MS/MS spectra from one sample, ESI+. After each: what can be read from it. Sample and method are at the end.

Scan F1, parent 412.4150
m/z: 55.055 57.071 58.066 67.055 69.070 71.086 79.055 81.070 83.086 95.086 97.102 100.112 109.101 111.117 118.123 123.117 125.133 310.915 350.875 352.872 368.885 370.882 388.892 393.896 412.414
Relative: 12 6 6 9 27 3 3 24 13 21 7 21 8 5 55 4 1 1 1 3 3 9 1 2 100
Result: Best ion formula, uncertain: C26H54NO2+. Eluted at 6.1 min.
Annotated peaks: 412.414: precursor | 123.117: C9H15+ | 118.123: C6H16NO+ | 111.117: C8H15+ | 109.101: C8H13+ | 100.112: C6H14N+ | 97.102: C7H13+ | 95.086: C7H11+ | 83.086: C6H11+ | 81.070: C6H9+ | 79.055: C6H7+ | 71.086: C5H11+ | 69.070: C5H9+ | 67.055: C5H7+ | 58.066: C3H8N+ | 57.071: C4H9+ | 55.055: C4H7+

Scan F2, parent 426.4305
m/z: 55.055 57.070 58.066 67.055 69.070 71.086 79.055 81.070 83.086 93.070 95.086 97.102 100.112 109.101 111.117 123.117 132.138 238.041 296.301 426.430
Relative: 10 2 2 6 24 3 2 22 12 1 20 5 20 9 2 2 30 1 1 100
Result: Best ion formula, uncertain: C27H56NO2+. Eluted at 6.5 min.
Annotated peaks: 426.430: precursor | 132.138: C7H18NO+ | 123.117: C9H15+ | 111.117: C8H15+ | 109.101: C8H13+ | 100.112: C6H14N+ | 97.102: C7H13+ | 95.086: C7H11+ | 93.070: C7H9+ | 83.086: C6H11+ | 81.070: C6H9+ | 79.055: C6H7+ | 71.086: C5H11+ | 69.070: C5H9+ | 67.055: C5H7+ | 58.066: C3H8N+ | 57.070: C4H9+ | 55.055: C4H7+

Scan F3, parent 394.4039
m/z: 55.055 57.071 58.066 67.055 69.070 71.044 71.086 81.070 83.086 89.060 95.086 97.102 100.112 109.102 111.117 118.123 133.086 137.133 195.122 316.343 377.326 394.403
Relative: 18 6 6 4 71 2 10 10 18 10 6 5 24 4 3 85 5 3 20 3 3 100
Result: The ion is C26H52NO+. Eluted at 7.6 min.
Annotated peaks: 394.403: precursor | 118.123: C6H16NO+ | 109.102: C8H13+ | 100.112: C6H14N+ | 97.102: C7H13+ | 95.086: C7H11+ | 83.086: C6H11+ | 81.070: C6H9+ | 71.086: C5H11+ | 69.070: C5H9+ | 67.055: C5H7+ | 58.066: C3H8N+ | 57.071: C4H9+ | 55.055: C4H7+

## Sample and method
Instrument: Q Exactive Plus
Sample metadata: method: C18 reverse phase, positive mode, Q Exactive Plus; state: MO; setting: city: Blue Springs; material: backyard soil; extract: methanol/dichloromethane/ethyl acetate/acetonitrile 1:1:1:1
Title: Universtiy of Oklahoma USA soils 2019
Tags: soil, citizen science
MassIVE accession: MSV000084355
